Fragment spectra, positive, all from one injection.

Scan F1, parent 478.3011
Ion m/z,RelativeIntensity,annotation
55.055,6,C4H7+
83.049,100,C5H7O+
101.060,36,C5H9O2+
115.076,53,C6H11O2+
119.086,12,C9H11+
183.102,33,C10H15O3+
201.112,11,C10H17O4+
215.128,13,C11H19O4+
233.139,12,C11H21O5+
437.193,18,
Assignment: Likely formula C23H40O9 ([M+NH4]+, ion C23H44NO9+). (p = 0.92). Retention 4.0 min.

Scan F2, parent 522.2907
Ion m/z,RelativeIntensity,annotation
55.055,8,C4H7+
69.034,59,C4H5O+
83.049,100,C5H7O+
87.044,10,C4H7O2+
101.060,45,C5H9O2+
115.075,14,C6H11O2+
119.070,8,C5H11O3+
169.086,22,C9H13O3+
183.102,8,C10H15O3+
187.097,8,C9H15O4+
Assignment: Likely formula C24H40O11 ([M+NH4]+, ion C24H44NO11+). Likely class: Carboxylic acids and derivatives. (p = 0.95). Retention 4.0 min.

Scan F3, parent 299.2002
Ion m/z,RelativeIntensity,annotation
81.070,56,C6H9+
107.085,50,C8H11+
109.101,52,C8H13+
119.086,100,C9H11+
131.086,48,C10H11+
157.101,56,C12H13+
171.117,92,C13H15+
189.127,71,C13H17O+
199.148,52,C15H19+
299.201,58,C20H27O2+ (precursor)
Assignment: Ion formula C20H27O2+; adduct and structure open. (p = 1.00). Retention 4.0 min.

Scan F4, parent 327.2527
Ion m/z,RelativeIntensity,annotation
67.055,65,C5H7+
81.070,84,C6H9+
93.070,57,C7H9+
95.086,62,C7H11+
109.101,75,C8H13+
121.101,95,C9H13+
135.117,58,C10H15+
137.060,86,C8H9O2+
277.180,55,
277.216,100,C18H29O2+
Assignment: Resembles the [M+H-H2O]+ spectrum of FA 18:1;O methyl ester (m/z 295.2632); the precursor differs by +O2. Ion formula C19H35O4+. Reads as two more oxygens. Treat the relationship as a lead only. Retention 4.1 min.

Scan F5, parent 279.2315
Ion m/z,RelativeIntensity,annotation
69.070,17,C5H9+
81.070,12,C6H9+
95.086,23,C7H11+
107.086,14,C8H11+
109.101,20,C8H13+
121.101,20,C9H13+
135.117,12,C10H15+
163.148,12,C12H19+
177.164,22,C13H21+
279.232,100,C18H31O2+ (precursor)
Assignment: Ion formula C18H31O2+; adduct and structure open. Likely class: Fatty Acyls. (p = 1.00). Retention 4.1 min.

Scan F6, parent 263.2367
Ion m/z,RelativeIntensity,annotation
81.070,65,C6H9+
93.070,20,C7H9+
95.086,100,C7H11+
109.101,54,C8H13+
121.101,34,C9H13+
123.117,47,C9H15+
135.117,20,C10H15+
137.133,55,C10H17+
245.227,29,C18H29+
263.236,21,C18H31O+ (precursor)
Assignment: Ion formula C18H31O+; adduct and structure open. Likely class: Fatty Acyls. (p = 1.00). Retention 4.1 min.

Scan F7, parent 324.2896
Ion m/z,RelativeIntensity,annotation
69.070,13,C5H9+
81.070,16,C6H9+
83.086,7,C6H11+
95.086,13,C7H11+
109.101,14,C8H13+
121.101,18,C9H13+
135.117,7,C10H15+
149.133,10,C11H17+
177.164,10,C13H21+
279.232,100,C18H31O2+
Assignment: Likely formula C20H34O2 ([M+NH4]+, ion C20H38NO2+). (p = 0.94). Retention 4.1 min.

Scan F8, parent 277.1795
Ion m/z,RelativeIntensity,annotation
57.070,53,C4H9+
121.101,2,
147.044,65,C9H7O2+
165.055,100,C9H9O3+
166.058,5,
203.107,19,C13H15O2+
221.118,50,C13H17O3+
222.122,4,
259.170,6,C17H23O2+
277.180,4,C17H25O3+ (precursor)
Assignment: Ion formula C17H25O3+; adduct and structure open. Likely class: Cinnamic acids and derivatives. (p = 1.00). Retention 4.1 min.

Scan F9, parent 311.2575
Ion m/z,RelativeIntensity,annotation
67.055,55,C5H7+
69.070,34,C5H9+
71.086,36,C5H11+
81.070,100,C6H9+
95.086,83,C7H11+
99.081,32,C6H11O+
109.101,53,C8H13+
121.101,40,C9H13+
279.232,69,C18H31O2+
293.211,68,
Assignment: Ion formula C19H35O3+; adduct and structure open. (p = 1.00). Retention 4.1 min.

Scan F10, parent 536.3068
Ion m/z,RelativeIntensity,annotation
55.055,10,C4H7+
69.034,22,C4H5O+
83.049,100,C5H7O+
87.044,4,C4H7O2+
101.060,36,C5H9O2+
115.075,28,C6H11O2+
169.086,11,C9H13O3+
183.102,14,C10H15O3+
187.096,4,C9H15O4+
215.129,5,C11H19O4+
Assignment: Likely formula C25H42O11 ([M+NH4]+, ion C25H46NO11+). Likely class: Carboxylic acids and derivatives. (p = 0.97). Retention 4.2 min.

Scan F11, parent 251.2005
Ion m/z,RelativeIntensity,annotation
67.055,66,C5H7+
71.086,26,C5H11+
81.070,98,C6H9+
93.070,23,C7H9+
95.086,100,C7H11+
109.101,53,C8H13+
121.101,26,C9H13+
123.117,24,C9H15+
141.091,42,C8H13O2+
251.202,43,C16H27O2+ (precursor)
Assignment: Ion formula C16H27O2+; adduct and structure open. Likely class: Fatty Acyls. (p = 1.00). Retention 4.2 min.

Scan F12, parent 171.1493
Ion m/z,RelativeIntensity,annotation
55.055,11,C4H7+
72.045,50,C3H6NO+
83.086,23,C6H11+
89.071,83,C3H9N2O+
100.112,85,C6H14N+
113.108,11,C6H13N2+
130.061,41,
142.146,19,
148.977,15,
171.149,100,C9H19N2O+ (precursor)
Assignment: Likely formula C9H18N2O ([M+H]+, ion C9H19N2O+). (p = 0.90). Retention 4.3 min.

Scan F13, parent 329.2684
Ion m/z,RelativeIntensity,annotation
67.055,20,C5H7+
69.070,14,C5H9+
81.070,36,C6H9+
95.086,39,C7H11+
109.101,32,C8H13+
121.101,15,C9H13+
123.117,15,C9H15+
135.117,16,C10H15+
261.221,24,
279.232,100,C18H31O2+
Assignment: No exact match. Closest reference: FA 18:1;O methyl ester ([M+H-H2O]+ 295.2632), shifted by +34.0055 (+H2O2). That gives C19H37O4+. The scaffold is a hypothesis. Retention 4.3 min.

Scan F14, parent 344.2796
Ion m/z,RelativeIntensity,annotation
67.055,46,C5H7+
71.086,57,C5H11+
89.060,51,
97.101,65,C7H13+
99.081,80,C6H11O+
107.086,52,C8H11+
109.101,100,C8H13+
125.096,90,C8H13O+
203.128,88,C10H19O4+
277.216,91,C18H29O2+
Assignment: Ion formula C19H38NO4+; adduct and structure open. (p = 1.00). Retention 4.3 min.

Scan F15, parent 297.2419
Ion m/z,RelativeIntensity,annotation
57.070,45,C4H9+
67.055,45,C5H7+
81.070,63,C6H9+
95.086,74,C7H11+
109.101,88,C8H13+
121.101,57,C9H13+
191.143,41,
233.153,59,
261.219,41,
279.231,100,C18H31O2+
Assignment: Ion formula C18H33O3+; adduct and structure open. (p = 1.00). Retention 4.3 min.

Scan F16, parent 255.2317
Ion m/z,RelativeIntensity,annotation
55.018,50,C3H3O+
69.070,63,C5H9+
81.070,65,C6H9+
85.101,45,C6H13+
95.086,65,C7H11+
97.101,47,C7H13+
109.101,59,C8H13+
113.096,49,C7H13O+
125.096,100,C8H13O+
237.222,49,C16H29O+
Assignment: Ion formula C16H31O2+; adduct and structure open. Likely class: Fatty Acyls. (p = 1.00). Retention 4.4 min.

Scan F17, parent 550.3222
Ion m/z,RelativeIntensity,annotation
55.055,11,C4H7+
69.034,2,
83.049,100,C5H7O+
97.065,7,C6H9O+
101.060,39,C5H9O2+
115.075,31,C6H11O2+
183.102,22,C10H15O3+
201.112,8,C10H17O4+
215.128,6,C11H19O4+
301.164,2,
Assignment: Likely formula C26H44O11 ([M+NH4]+, ion C26H48NO11+). Likely class: Carboxylic acids and derivatives. (p = 0.98). Retention 4.4 min.

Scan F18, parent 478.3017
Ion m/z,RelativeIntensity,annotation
69.070,31,C5H9+
83.049,100,C5H7O+
97.065,63,C6H9O+
101.060,59,C5H9O2+
115.076,37,C6H11O2+
129.091,56,C7H13O2+
143.107,24,C8H15O2+
183.102,11,C10H15O3+
201.112,8,C10H17O4+
240.233,21,C15H30NO+
Assignment: Ion formula C23H44NO9+; adduct and structure open. (p = 0.99). Retention 4.4 min.

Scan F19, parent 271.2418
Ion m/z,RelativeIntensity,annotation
81.070,22,C6H9+
95.086,30,C7H11+
109.101,21,C8H13+
119.086,21,C9H11+
121.101,19,C9H13+
145.101,25,C11H13+
159.117,34,C12H15+
187.148,20,C14H19+
201.164,20,C15H21+
271.242,100,C20H31+ (precursor)
Assignment: Ion formula C20H31+; adduct and structure open. (p = 1.00). Retention 4.4 min.

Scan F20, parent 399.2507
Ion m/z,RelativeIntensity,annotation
55.055,36,C4H7+
57.070,90,C4H9+ (piece *CCCC)
59.050,8,C3H7O+
83.086,37,C6H11+
98.984,18,H4O4P+
101.096,51,C6H13O+ (piece *CCOCCCC)
125.000,7,C2H6O4P+
143.011,18,C2H8O5P+
199.073,100,C6H16O5P+
299.161,37,C12H28O6P+ (piece *OP(=O)(OCCOCCCC)OCCOCCCC)
Assignment: Tri(butoxyethyl)phosphate, CCCCOCCOP(=O)(OCCOCCCC)OCCOCCCC; C18H39O7P, [M+H]+. No standard was run. Likely class: Organic phosphoric acids and derivatives. (p = 0.97). Retention 4.5 min.
Candidates for C18H39O7P [M+H]+, with the chance of each: 0.97 Tri(butoxyethyl)phosphate, CCCCOCCOP(=O)(OCCOCCCC)OCCOCCCC; 0.03 something else

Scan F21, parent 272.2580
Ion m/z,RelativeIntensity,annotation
57.070,23,C4H9+
62.060,28,C2H8NO+
71.086,12,C5H11+
72.045,23,C3H6NO+
90.055,22,C3H8NO2+
230.141,12,
231.119,12,
244.263,42,C15H34NO+
254.248,24,C16H32NO+
272.259,100,C16H34NO2+ (precursor)
Assignment: Lipid: NAE 14:0 (C16H33NO2, [M+H]+). Retention 4.6 min.

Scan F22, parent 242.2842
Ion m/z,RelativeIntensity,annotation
55.055,1,
57.070,42,C4H9+
58.074,1,
69.070,1,
71.086,33,C5H11+
72.089,1,
85.101,20,C6H13+
99.117,1,
242.284,100,C16H36N+ (precursor)
Assignment: Ion formula C16H36N+; adduct and structure open. Likely class: Organonitrogen compounds. (p = 1.00). Retention 4.6 min.

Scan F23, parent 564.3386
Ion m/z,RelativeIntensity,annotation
55.055,8,C4H7+
83.049,100,C5H7O+
95.086,5,C7H11+
97.065,41,C6H9O+
101.060,43,C5H9O2+
115.075,55,C6H11O2+
129.091,7,C7H13O2+
183.102,16,C10H15O3+
197.117,9,C11H17O3+
215.127,8,C11H19O4+
Assignment: Likely formula C27H46O11 ([M+NH4]+, ion C27H50NO11+). Likely class: Carboxylic acids and derivatives. (p = 0.95). Retention 4.6 min.

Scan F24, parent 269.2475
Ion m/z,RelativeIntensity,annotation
57.070,26,C4H9+
69.070,75,C5H9+
81.070,38,C6H9+
83.086,45,C6H11+
95.086,71,C7H11+
109.101,100,C8H13+
121.101,36,C9H13+
123.117,57,C9H15+
137.133,45,C10H17+
149.133,30,
Assignment: Likely formula C17H32O2 ([M+H]+, ion C17H33O2+). (p = 0.85). Retention 4.6 min.
Candidates for C17H32O2 [M+H]+, with the chance of each: 0.16 CC(O)CC1C(C)(O)CCC2C(C)(C)CCCC21C; 0.84 something else

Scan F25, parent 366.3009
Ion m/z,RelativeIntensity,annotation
69.070,7,C5H9+
71.086,17,C5H11+
81.070,12,C6H9+
95.086,17,C7H11+
99.080,7,C6H11O+
109.101,12,C8H13+
135.117,7,C10H15+
331.263,16,C22H35O2+
348.289,65,C22H38NO2+
349.273,100,C22H37O3+
Assignment: Ion formula C22H40NO3+; adduct and structure open. (p = 0.99). Retention 4.6 min.

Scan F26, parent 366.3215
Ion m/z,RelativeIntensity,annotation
57.070,26,C4H9+
71.086,21,C5H11+
85.101,18,C6H13+
89.060,100,
107.070,11,C4H11O3+
133.086,53,
151.097,11,C6H15O4+
177.112,10,
195.123,82,C8H19O5+
349.296,14,C19H41O5+
Assignment: Likely formula C19H40O5 ([M+NH4]+, ion C19H44NO5+). Likely class: Organooxygen compounds. (p = 0.98). Retention 4.7 min.
Candidates for C19H40O5 [M+NH4]+, with the chance of each: 0.49 2-[2-[2-(2-undecoxyethoxy)ethoxy]ethoxy]ethanol, CCCCCCCCCCCOCCOCCOCCOCCO; 0.51 something else

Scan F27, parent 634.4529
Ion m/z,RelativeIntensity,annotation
57.070,15,C4H9+ (piece *CCCC)
71.086,38,C5H11+ (piece *CCCCC)
85.101,21,C6H13+ (piece *CCCCCC)
87.044,17,C4H7O2+
89.060,100,C4H9O2+ (piece *CCOCCO)
121.065,20,C8H9O+
133.086,65,C6H13O3+ (piece *CCOCCOCCO)
177.113,19,C8H17O4+ (piece *CCOCCOCCOCCO)
247.206,21,C17H27O+ (piece *CCOc1ccc(CCCCCCCCC)cc1)
291.232,30,C19H31O2+ (piece *CCOCCOc1ccc(CCCCCCCCC)cc1)
Assignment: [M+NH4]+ of Nonoxynol-9 (C33H60O10); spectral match. CCCCCCCCCc1ccc(OCCOCCOCCOCCOCCOCCOCCOCCOCCO)cc1. Compound class: Phenol ethers. Retention 4.7 min.

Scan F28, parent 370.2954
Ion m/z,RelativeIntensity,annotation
57.070,38,C4H9+
71.086,58,C5H11+
81.070,21,C6H9+
85.101,30,C6H13+
89.060,60,
95.086,19,C7H11+
121.065,70,C8H9O+
133.086,27,
165.091,67,C10H13O2+
227.128,100,C12H19O4+
Assignment: Likely formula C21H36O4 ([M+NH4]+, ion C21H40NO4+). Likely class: Phenol ethers. (p = 0.94). Retention 4.7 min.
Candidates for C21H36O4 [M+NH4]+, with the chance of each: 0.30 CCCCCCC(C)(C)c1ccc(OCCOCCOCCO)cc1; 0.70 something else

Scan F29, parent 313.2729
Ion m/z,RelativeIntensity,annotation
57.070,90,C4H9+
67.055,46,C5H7+
69.070,67,C5H9+
71.086,59,C5H11+
81.070,87,C6H9+
83.086,90,C6H11+
95.086,100,C7H11+
97.101,64,C7H13+
109.101,65,C8H13+
245.226,52,C18H29+
Assignment: Ion formula C19H37O3+; adduct and structure open. Likely class: Fatty Acyls. (p = 1.00). Retention 4.8 min.

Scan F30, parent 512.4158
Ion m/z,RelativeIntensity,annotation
57.070,9,C4H9+
71.086,8,C5H11+
85.101,7,C6H13+
87.044,3,
89.060,100,C4H9O2+
133.086,65,C6H13O3+
177.112,16,C8H17O4+
239.149,3,
283.175,3,
327.201,30,C14H31O8+
Assignment: Likely formula C26H54O8 ([M+NH4]+, ion C26H58NO8+). Likely class: Organooxygen compounds. (p = 0.95). Retention 4.8 min.
Candidates for C26H54O8 [M+NH4]+, with the chance of each: 0.30 Dodecylheptaglycol, CCCCCCCCCCCCOCCOCCOCCOCCOCCOCCOCCO; 0.05 CCCCCCCCCCC(C)OCCOCCOCCOCCOCCOCCOCCO (in silico); 0.65 something else

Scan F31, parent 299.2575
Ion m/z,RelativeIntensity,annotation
57.070,47,C4H9+
69.070,82,C5H9+
71.086,51,C5H11+
81.070,65,C6H9+
83.086,100,C6H11+
95.086,94,C7H11+
97.101,89,C7H13+
109.101,65,C8H13+
111.117,40,C8H15+
299.257,49,C18H35O3+ (precursor)
Assignment: Ion formula C18H35O3+; adduct and structure open. (p = 1.00). Retention 4.8 min.

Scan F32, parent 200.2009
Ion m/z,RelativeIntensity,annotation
55.055,18,C4H7+
57.070,8,C4H9+
69.070,28,C5H9+
70.065,23,C4H8N+
74.097,7,C4H12N+
83.086,20,C6H11+
84.081,24,C5H10N+
97.101,13,C7H13+
128.951,6,
200.201,100,C12H26NO+ (precursor)
Assignment: Likely formula C12H25NO ([M+H]+, ion C12H26NO+). (p = 0.86). Retention 4.9 min.

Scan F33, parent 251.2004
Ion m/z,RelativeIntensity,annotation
55.018,51,C3H3O+
67.055,58,C5H7+
81.070,91,C6H9+
93.070,45,C7H9+
95.086,100,C7H11+
107.085,43,C8H11+
109.101,50,C8H13+
121.101,49,C9H13+
125.096,90,C8H13O+
251.202,73,C16H27O2+ (precursor)
Assignment: Ion formula C16H27O2+; adduct and structure open. (p = 1.00). Retention 4.9 min.

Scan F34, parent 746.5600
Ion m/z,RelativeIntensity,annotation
57.070,33,C4H9+
71.086,33,C5H11+
73.029,13,C3H5O2+
85.101,29,C6H13+
87.044,12,C4H7O2+
89.060,100,C4H9O2+
117.091,8,C6H13O2+
133.086,46,C6H13O3+
177.112,10,C8H17O4+
640.542,8,
Assignment: Likely formula C37H76O13 ([M+NH4]+, ion C37H80NO13+). Likely class: Organooxygen compounds. (p = 0.96). Retention 4.9 min.
Candidates for C37H76O13 [M+NH4]+, with the chance of each: 0.30 CCCCCCCCCCCCCOCCOCCOCCOCCOCCOCCOCCOCCOCCOCCOCCOCCO; 0.06 CC(C)CCCCCCCCCCOCCOCCOCCOCCOCCOCCOCCOCCOCCOCCOCCOCCO; 0.64 something else

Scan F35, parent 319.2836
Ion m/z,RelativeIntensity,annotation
57.070,32,C4H9+
71.086,28,C5H11+
85.101,17,C6H13+
89.023,26,
89.060,100,
95.085,4,
107.070,4,C4H11O3+
133.086,16,
145.086,9,
151.097,24,C6H15O4+
Assignment: Putatively Triethylene Glycol Monododecyl Ether (C18H38O4, [M+H]+): CCCCCCCCCCCCOCCOCCOCCO Chain, branch and double-bond positions are not determined. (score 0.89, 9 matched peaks). Retention 5.0 min.

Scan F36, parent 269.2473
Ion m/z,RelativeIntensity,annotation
55.055,43,C4H7+
57.070,55,C4H9+
69.070,98,C5H9+
81.070,47,C6H9+
83.086,83,C6H11+
95.086,47,C7H11+
97.101,100,C7H13+
111.117,41,C8H15+
135.117,46,C10H15+
219.211,58,C16H27+
Assignment: Ion formula C17H33O2+; adduct and structure open. Likely class: Fatty Acyls. (p = 1.00). Retention 5.0 min.
Candidates for C17H34O3 [M+H-H2O]+, with the chance of each: 0.07 methyl 7-hydroxyhexadecanoate, CCCCCCCCCC(O)CCCCCC(=O)OC; 0.07 methyl 10-hydroxyhexadecanoate, CCCCCCC(O)CCCCCCCCC(=O)OC; 0.06 methyl 8-hydroxyhexadecanoate, CCCCCCCCC(O)CCCCCCC(=O)OC; 0.05 methyl 6-hydroxyhexadecanoate, CCCCCCCCCCC(O)CCCCC(=O)OC; 0.03 methyl 9-hydroxyhexadecanoate, CCCCCCCC(O)CCCCCCCC(=O)OC; 0.72 something else

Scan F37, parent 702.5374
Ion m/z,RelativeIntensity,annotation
57.070,7,C4H9+
71.086,10,C5H11+
73.065,3,
85.101,5,C6H13+
87.044,8,C4H7O2+
89.060,100,C4H9O2+
131.071,3,
133.086,62,C6H13O3+
177.112,19,C8H17O4+
503.309,4,
Assignment: Likely formula C35H72O12 ([M+NH4]+, ion C35H76NO12+). Likely class: Organooxygen compounds. (p = 0.94). Retention 5.0 min.
Candidates for C35H72O12 [M+NH4]+, with the chance of each: 0.30 CCCCCCCCCCCCCOCCOCCOCCOCCOCCOCCOCCOCCOCCOCCOCCO; 0.08 CC(C)CCCCCCCCCCOCCOCCOCCOCCOCCOCCOCCOCCOCCOCCOCCO; 0.62 something else

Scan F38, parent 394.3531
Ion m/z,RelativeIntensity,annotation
57.070,39,C4H9+
71.086,36,C5H11+
85.065,7,C5H9O+
85.101,25,C6H13+
89.060,100,
133.086,48,
151.097,7,C6H15O4+
177.112,12,
195.123,80,C8H19O5+
377.326,17,C21H45O5+
Assignment: Likely formula C21H44O5 ([M+NH4]+, ion C21H48NO5+). Likely class: Organooxygen compounds. (p = 0.98). Retention 5.0 min.
Candidates for C21H44O5 [M+NH4]+, with the chance of each: 0.30 2-[2-[2-(2-tridecoxyethoxy)ethoxy]ethoxy]ethanol, CCCCCCCCCCCCCOCCOCCOCCOCCO; 0.05 2-[2-[2-[2-(11-methyldodecoxy)ethoxy]ethoxy]ethoxy]ethanol, CC(C)CCCCCCCCCCOCCOCCOCCOCCO; 0.65 something else

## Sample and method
Source given for the study: environmental samples
Acquired on: Q Exactive
Preparation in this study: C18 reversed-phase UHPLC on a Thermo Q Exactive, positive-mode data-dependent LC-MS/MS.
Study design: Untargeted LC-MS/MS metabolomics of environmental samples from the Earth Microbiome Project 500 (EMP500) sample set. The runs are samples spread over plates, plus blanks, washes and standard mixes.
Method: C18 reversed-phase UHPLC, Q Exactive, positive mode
Data set: EMP 500 Metabolomics
